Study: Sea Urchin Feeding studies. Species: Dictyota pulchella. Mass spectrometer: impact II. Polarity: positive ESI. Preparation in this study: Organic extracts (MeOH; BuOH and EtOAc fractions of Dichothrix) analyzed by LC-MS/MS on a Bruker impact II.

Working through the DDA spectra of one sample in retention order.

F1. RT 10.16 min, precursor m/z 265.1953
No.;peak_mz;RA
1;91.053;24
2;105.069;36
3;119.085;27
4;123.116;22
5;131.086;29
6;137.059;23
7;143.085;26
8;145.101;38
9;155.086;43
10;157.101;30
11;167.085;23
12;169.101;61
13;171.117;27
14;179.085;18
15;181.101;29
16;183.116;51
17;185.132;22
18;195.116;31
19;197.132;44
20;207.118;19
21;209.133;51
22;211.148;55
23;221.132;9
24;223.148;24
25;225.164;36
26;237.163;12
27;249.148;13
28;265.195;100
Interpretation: The ion is C20H25+.
Peaks: 265.195 C20H25+ precursor | 237.163 C18H21+ (C2H4 lost) | 225.164 C17H21+ (C3H4 lost) | 223.148 C17H19+ (C3H6 lost) | 221.132 C17H17+ (C3H8 lost) | 195.116 C15H15+ (C5H10 lost) | 181.101 C14H13+ (C6H12 lost) | 179.085 C14H11+ (C6H14 lost) | 167.085 C13H11+ (C7H14 lost) | 155.086 C12H11+ | 143.085 C11H11+ | 123.116 C9H15+ | 119.085 C9H11+ | 105.069 C8H9+ | 91.053 C7H7+

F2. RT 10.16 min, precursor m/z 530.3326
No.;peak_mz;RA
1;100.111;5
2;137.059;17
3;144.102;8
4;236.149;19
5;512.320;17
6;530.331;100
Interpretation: Best formula C27H47NO9 as [M+H]+; not identified further.
Peaks: 530.331 C27H48NO9+ precursor | 512.320 C27H46NO8+ (H2O lost) | 236.149 C10H22NO5+ | 144.102 C7H14NO2+ | 137.059 C8H9O2+ | 100.111 C6H14N+

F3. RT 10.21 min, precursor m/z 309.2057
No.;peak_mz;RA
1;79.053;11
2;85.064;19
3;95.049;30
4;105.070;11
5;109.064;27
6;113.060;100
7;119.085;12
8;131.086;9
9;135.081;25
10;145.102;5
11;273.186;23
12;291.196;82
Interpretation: The ion is C18H29O4+.
Candidates for C18H28O4 [M+H]+, with the chance of each: 9-L1-PhytoP (LMFA02030005), CCC1=C(C=CC(O)CCCCCCCC(=O)O)CCC1=O: 0.11 | something else: 0.89
Peaks: 135.081 C9H11O+ | 119.085 C9H11+ | 113.060 C6H9O2+ | 109.064 C7H9O+ | 105.070 C8H9+ | 95.049 C6H7O+ | 85.064 C5H9O+ | 79.053 C6H7+

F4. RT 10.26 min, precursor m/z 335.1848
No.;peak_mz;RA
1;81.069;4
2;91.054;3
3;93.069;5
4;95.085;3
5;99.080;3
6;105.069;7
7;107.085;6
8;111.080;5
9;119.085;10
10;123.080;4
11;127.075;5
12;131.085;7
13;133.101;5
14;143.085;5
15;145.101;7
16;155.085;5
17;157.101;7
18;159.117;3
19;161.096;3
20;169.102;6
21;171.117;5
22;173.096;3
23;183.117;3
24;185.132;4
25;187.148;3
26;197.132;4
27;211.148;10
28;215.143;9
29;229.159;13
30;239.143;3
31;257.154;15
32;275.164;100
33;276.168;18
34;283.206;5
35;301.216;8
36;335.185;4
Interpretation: C19H27O5+; most likely C19H26O5 as [M+H]+. No structure assigned.
Peaks: 335.185 C19H27O5+ precursor | 275.164 C17H23O3+ (C2H4O2 lost) | 257.154 C17H21O2+ (C2H6O3 lost) | 229.159 C16H21O+ | 215.143 C15H19O+ | 155.085 C12H11+ | 143.085 C11H11+ | 127.075 C7H11O2+ | 123.080 C8H11O+ | 119.085 C9H11+ | 111.080 C7H11O+ | 107.085 C8H11+ | 105.069 C8H9+ | 93.069 C7H9+

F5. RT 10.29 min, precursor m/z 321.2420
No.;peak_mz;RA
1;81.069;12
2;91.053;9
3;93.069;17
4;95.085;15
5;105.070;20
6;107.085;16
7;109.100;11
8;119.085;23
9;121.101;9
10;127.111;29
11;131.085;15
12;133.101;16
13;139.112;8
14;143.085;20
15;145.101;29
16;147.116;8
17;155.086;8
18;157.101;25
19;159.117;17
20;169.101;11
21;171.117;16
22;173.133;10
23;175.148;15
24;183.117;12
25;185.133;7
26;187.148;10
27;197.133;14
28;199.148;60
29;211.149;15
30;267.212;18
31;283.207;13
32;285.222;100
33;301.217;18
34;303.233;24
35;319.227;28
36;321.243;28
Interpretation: The ion is C20H33O3+.
Peaks: 321.243 C20H33O3+ precursor | 285.222 C20H29O+ (2 H2O lost) | 187.148 C14H19+ | 175.148 C13H19+ | 143.085 C11H11+ | 139.112 C9H15O+ | 127.111 C8H15O+ | 119.085 C9H11+ | 109.100 C8H13+ | 107.085 C8H11+ | 105.070 C8H9+ | 95.085 C7H11+ | 93.069 C7H9+ | 91.053 C7H7+ | 81.069 C6H9+

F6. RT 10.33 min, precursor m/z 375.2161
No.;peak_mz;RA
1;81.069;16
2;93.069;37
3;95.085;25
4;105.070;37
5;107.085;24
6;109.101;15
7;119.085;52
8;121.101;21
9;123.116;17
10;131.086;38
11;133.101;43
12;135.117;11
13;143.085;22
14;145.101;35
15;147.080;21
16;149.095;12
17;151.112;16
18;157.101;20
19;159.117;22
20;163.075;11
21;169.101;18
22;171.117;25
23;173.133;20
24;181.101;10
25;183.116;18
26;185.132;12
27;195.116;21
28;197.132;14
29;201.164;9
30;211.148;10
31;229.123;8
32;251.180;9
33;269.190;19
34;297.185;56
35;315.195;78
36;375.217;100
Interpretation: The ion is C22H31O5+.
Peaks: 375.217 C22H31O5+ precursor | 315.195 C20H27O3+ (C2H4O2 lost) | 297.185 C20H25O2+ (C2H6O3 lost) | 269.190 C19H25O+ | 201.164 C15H21+ | 195.116 C15H15+ | 181.101 C14H13+ | 163.075 C10H11O2+ | 151.112 C10H15O+ | 149.095 C10H13O+ | 147.080 C10H11O+ | 143.085 C11H11+ | 123.116 C9H15+ | 119.085 C9H11+ | 109.101 C8H13+ | 107.085 C8H11+ | 105.070 C8H9+ | 95.085 C7H11+ | 93.069 C7H9+ | 81.069 C6H9+

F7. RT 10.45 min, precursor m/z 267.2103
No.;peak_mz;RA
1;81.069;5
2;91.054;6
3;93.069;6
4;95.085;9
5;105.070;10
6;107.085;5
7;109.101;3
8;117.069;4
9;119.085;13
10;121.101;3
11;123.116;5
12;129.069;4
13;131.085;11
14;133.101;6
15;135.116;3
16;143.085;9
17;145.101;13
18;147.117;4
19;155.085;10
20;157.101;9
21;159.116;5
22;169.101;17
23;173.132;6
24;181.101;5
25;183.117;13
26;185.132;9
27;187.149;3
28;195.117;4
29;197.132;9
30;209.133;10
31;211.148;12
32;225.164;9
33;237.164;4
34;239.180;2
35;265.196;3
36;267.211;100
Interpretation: The ion is C20H27+.
Peaks: 267.211 C20H27+ precursor | 225.164 C17H21+ (C3H6 lost) | 209.133 C16H17+ (C4H10 lost) | 195.117 C15H15+ (C5H12 lost) | 187.149 C14H19+ (C6H8 lost) | 181.101 C14H13+ (C6H14 lost) | 155.085 C12H11+ | 143.085 C11H11+ | 129.069 C10H9+ | 123.116 C9H15+ | 119.085 C9H11+ | 117.069 C9H9+ | 109.101 C8H13+ | 107.085 C8H11+ | 105.070 C8H9+ | 95.085 C7H11+ | 93.069 C7H9+ | 91.054 C7H7+ | 81.069 C6H9+

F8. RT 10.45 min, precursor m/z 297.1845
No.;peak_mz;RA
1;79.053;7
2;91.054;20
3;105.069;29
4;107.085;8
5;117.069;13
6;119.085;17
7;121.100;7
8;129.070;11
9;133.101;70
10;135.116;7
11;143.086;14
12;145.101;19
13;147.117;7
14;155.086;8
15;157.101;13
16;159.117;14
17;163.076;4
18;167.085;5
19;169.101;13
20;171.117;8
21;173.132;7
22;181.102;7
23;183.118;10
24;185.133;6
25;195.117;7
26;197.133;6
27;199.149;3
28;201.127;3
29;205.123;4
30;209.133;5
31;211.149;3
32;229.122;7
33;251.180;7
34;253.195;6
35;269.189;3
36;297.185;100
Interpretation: The ion is C20H25O2+.
Peaks: 297.185 C20H25O2+ precursor | 269.189 C19H25O+ (CO lost) | 253.195 C19H25+ (CO2 lost) | 229.122 C15H17O2+ (C5H8 lost) | 201.127 C14H17O+ (C6H8O lost) | 195.117 C15H15+ | 167.085 C13H11+ | 163.076 C10H11O2+ | 155.086 C12H11+ | 143.086 C11H11+ | 129.070 C10H9+ | 119.085 C9H11+ | 117.069 C9H9+ | 107.085 C8H11+ | 105.069 C8H9+ | 91.054 C7H7+ | 79.053 C6H7+

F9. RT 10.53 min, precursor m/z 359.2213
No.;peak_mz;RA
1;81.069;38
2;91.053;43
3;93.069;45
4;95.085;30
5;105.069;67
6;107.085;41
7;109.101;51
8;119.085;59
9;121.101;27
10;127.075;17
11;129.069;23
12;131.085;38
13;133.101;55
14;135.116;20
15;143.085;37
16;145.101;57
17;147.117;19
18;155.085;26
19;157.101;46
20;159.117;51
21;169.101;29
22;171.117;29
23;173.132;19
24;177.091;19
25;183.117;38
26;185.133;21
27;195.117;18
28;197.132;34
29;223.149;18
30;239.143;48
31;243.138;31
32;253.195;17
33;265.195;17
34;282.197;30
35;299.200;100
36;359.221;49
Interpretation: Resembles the [M+H-H2O]+ spectrum of Iloprost (CC#CCC(C)C(O)C=CC1C(O)CC2CC(=CCCCC(=O)O)CC21, m/z 343.2268); the precursor differs by +O. 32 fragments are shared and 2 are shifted. Ion formula C22H31O4+. The formula is firmer than the structure.
Peaks: 359.221 C22H31O4+ precursor | 239.143 C17H19O+ | 195.117 C15H15+ | 177.091 C11H13O2+ | 155.085 C12H11+ | 143.085 C11H11+ | 129.069 C10H9+ | 119.085 C9H11+ | 109.101 C8H13+ | 107.085 C8H11+ | 105.069 C8H9+ | 95.085 C7H11+ | 93.069 C7H9+ | 91.053 C7H7+ | 81.069 C6H9+

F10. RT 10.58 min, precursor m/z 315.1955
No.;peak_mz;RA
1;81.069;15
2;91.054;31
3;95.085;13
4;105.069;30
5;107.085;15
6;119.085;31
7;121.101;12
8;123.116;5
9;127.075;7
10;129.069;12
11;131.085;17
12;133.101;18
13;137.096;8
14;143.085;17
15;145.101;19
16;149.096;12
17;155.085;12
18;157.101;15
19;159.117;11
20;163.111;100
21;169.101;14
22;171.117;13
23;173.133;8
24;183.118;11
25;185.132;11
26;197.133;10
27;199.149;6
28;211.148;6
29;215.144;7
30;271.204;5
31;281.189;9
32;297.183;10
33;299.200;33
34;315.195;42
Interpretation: The ion is C20H27O3+.
Peaks: 315.195 C20H27O3+ precursor | 297.183 C20H25O2+ (H2O lost) | 271.204 C19H27O+ (CO2 lost) | 163.111 C11H15O+ | 155.085 C12H11+ | 149.096 C10H13O+ | 143.085 C11H11+ | 137.096 C9H13O+ | 129.069 C10H9+ | 127.075 C7H11O2+ | 123.116 C9H15+ | 119.085 C9H11+ | 107.085 C8H11+ | 105.069 C8H9+ | 95.085 C7H11+ | 91.054 C7H7+ | 81.069 C6H9+

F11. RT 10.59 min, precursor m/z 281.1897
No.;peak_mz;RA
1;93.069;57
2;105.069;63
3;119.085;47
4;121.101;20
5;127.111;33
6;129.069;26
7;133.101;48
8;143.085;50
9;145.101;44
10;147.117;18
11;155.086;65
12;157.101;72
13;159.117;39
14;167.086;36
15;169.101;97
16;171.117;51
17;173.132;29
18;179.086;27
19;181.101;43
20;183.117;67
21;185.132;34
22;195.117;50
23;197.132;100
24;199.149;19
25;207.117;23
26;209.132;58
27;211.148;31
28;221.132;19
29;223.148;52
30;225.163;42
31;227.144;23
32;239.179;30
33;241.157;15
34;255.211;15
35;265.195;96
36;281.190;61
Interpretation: The ion is C20H25O+. Class: Prenol lipids.
Peaks: 281.190 C20H25O+ precursor | 241.157 C17H21O+ (C3H4 lost) | 239.179 C18H23+ (C2H2O lost) | 225.163 C17H21+ (C3H4O lost) | 223.148 C17H19+ (C3H6O lost) | 221.132 C17H17+ (C3H8O lost) | 209.132 C16H17+ (C4H8O lost) | 207.117 C16H15+ (C4H10O lost) | 195.117 C15H15+ (C5H10O lost) | 181.101 C14H13+ | 179.086 C14H11+ | 167.086 C13H11+ | 155.086 C12H11+ | 143.085 C11H11+ | 129.069 C10H9+ | 127.111 C8H15O+ | 119.085 C9H11+ | 105.069 C8H9+ | 93.069 C7H9+

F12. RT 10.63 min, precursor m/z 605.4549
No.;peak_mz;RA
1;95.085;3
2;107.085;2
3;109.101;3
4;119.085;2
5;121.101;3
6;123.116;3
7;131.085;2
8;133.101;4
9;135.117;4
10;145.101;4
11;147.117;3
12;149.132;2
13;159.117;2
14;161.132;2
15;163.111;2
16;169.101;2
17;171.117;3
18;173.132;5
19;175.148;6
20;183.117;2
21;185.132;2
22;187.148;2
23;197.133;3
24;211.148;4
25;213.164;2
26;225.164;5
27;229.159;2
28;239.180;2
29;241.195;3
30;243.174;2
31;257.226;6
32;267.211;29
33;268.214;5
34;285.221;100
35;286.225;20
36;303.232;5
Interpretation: The ion is C40H61O4+.
Peaks: 303.232 C20H31O2+ | 285.221 C20H29O+ | 267.211 C20H27+ | 257.226 C19H29+ | 225.164 C17H21+ | 175.148 C13H19+

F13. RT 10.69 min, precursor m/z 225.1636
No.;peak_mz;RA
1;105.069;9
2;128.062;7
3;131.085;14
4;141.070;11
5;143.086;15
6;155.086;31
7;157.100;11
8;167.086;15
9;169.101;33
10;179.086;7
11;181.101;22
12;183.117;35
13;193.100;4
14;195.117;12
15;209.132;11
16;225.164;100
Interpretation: The ion is C17H21+.
Peaks: 225.164 C17H21+ precursor | 209.132 C16H17+ (CH4 lost) | 181.101 C14H13+ (C3H8 lost) | 167.086 C13H11+ (C4H10 lost) | 155.086 C12H11+ (C5H10 lost) | 143.086 C11H11+ (C6H10 lost) | 141.070 C11H9+ (C6H12 lost) | 128.062 C10H8+• | 105.069 C8H9+

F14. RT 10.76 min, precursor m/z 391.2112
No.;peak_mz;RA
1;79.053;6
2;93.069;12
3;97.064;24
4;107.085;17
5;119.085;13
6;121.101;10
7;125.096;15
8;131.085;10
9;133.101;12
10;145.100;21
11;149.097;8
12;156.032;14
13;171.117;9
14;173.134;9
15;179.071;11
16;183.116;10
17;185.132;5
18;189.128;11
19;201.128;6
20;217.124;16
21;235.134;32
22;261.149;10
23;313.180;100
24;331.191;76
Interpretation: The ion is C22H31O6+.
Peaks: 331.191 C20H27O4+ (C2H4O2 lost) | 313.180 C20H25O3+ (C2H6O3 lost) | 201.128 C14H17O+ | 125.096 C8H13O+ | 119.085 C9H11+ | 107.085 C8H11+ | 97.064 C6H9O+ | 93.069 C7H9+ | 79.053 C6H7+

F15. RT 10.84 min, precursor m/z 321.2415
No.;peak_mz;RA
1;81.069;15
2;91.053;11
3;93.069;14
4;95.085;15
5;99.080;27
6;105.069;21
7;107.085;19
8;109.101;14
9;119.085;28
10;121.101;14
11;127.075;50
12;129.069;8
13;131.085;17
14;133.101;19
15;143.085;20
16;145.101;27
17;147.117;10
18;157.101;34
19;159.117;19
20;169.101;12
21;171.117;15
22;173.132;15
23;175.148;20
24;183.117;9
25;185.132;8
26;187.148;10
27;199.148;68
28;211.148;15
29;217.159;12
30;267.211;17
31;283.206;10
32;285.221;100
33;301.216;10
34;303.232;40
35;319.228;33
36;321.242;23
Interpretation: The ion is C20H33O3+.
Peaks: 321.242 C20H33O3+ precursor | 303.232 C20H31O2+ (H2O lost) | 285.221 C20H29O+ (2 H2O lost) | 267.211 C20H27+ (3 H2O lost) | 187.148 C14H19+ | 175.148 C13H19+ | 143.085 C11H11+ | 129.069 C10H9+ | 127.075 C7H11O2+ | 119.085 C9H11+ | 109.101 C8H13+ | 107.085 C8H11+ | 105.069 C8H9+ | 99.080 C6H11O+ | 95.085 C7H11+ | 93.069 C7H9+ | 91.053 C7H7+ | 81.069 C6H9+

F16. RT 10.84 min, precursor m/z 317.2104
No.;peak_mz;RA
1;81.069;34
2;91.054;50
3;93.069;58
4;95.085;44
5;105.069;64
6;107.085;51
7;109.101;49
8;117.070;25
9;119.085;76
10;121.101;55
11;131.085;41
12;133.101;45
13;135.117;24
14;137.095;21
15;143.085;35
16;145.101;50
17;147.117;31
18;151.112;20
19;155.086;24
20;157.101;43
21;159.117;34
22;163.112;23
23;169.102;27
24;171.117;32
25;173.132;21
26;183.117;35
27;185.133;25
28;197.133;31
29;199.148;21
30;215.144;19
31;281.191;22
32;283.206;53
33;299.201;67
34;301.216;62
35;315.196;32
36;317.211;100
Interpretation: The ion is C20H29O3+.
Peaks: 317.211 C20H29O3+ precursor | 199.148 C15H19+ | 163.112 C11H15O+ | 155.086 C12H11+ | 151.112 C10H15O+ | 143.085 C11H11+ | 137.095 C9H13O+ | 119.085 C9H11+ | 117.070 C9H9+ | 109.101 C8H13+ | 107.085 C8H11+ | 105.069 C8H9+ | 95.085 C7H11+ | 93.069 C7H9+ | 91.054 C7H7+ | 81.069 C6H9+

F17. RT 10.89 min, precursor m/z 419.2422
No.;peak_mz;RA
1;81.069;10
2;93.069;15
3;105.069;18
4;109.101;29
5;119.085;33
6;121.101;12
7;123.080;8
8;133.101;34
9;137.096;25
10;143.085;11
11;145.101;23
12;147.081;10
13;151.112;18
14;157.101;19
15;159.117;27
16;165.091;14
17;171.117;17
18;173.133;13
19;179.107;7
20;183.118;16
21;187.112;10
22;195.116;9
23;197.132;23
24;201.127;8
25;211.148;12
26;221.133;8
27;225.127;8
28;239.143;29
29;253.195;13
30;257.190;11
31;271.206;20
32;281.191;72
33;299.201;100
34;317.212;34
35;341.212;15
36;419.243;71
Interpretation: The ion is C24H35O6+.
Peaks: 419.243 C24H35O6+ precursor | 299.201 C20H27O2+ | 271.206 C19H27O+ | 257.190 C18H25O+ | 253.195 C19H25+ | 239.143 C17H19O+ | 225.127 C16H17O+ | 221.133 C17H17+ | 201.127 C14H17O+ | 195.116 C15H15+ | 187.112 C13H15O+ | 179.107 C11H15O2+ | 165.091 C10H13O2+ | 151.112 C10H15O+ | 147.081 C10H11O+ | 143.085 C11H11+ | 137.096 C9H13O+ | 123.080 C8H11O+ | 119.085 C9H11+ | 109.101 C8H13+ | 105.069 C8H9+ | 93.069 C7H9+ | 81.069 C6H9+

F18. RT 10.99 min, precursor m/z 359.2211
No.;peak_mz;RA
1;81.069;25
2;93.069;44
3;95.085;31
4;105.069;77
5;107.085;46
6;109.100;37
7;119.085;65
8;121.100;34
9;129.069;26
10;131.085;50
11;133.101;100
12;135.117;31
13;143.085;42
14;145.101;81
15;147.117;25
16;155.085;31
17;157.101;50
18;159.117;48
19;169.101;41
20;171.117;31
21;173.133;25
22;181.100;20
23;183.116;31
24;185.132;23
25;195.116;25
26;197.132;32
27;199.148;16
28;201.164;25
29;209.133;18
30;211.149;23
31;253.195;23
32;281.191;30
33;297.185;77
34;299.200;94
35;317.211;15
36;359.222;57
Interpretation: The ion is C22H31O4+.
Peaks: 359.222 C22H31O4+ precursor | 317.211 C20H29O3+ (C2H2O lost) | 299.200 C20H27O2+ (C2H4O2 lost) | 297.185 C20H25O2+ (C2H6O2 lost) | 253.195 C19H25+ | 209.133 C16H17+ | 201.164 C15H21+ | 199.148 C15H19+ | 195.116 C15H15+ | 181.100 C14H13+ | 155.085 C12H11+ | 143.085 C11H11+ | 129.069 C10H9+ | 119.085 C9H11+ | 109.100 C8H13+ | 107.085 C8H11+ | 105.069 C8H9+ | 95.085 C7H11+ | 93.069 C7H9+ | 81.069 C6H9+
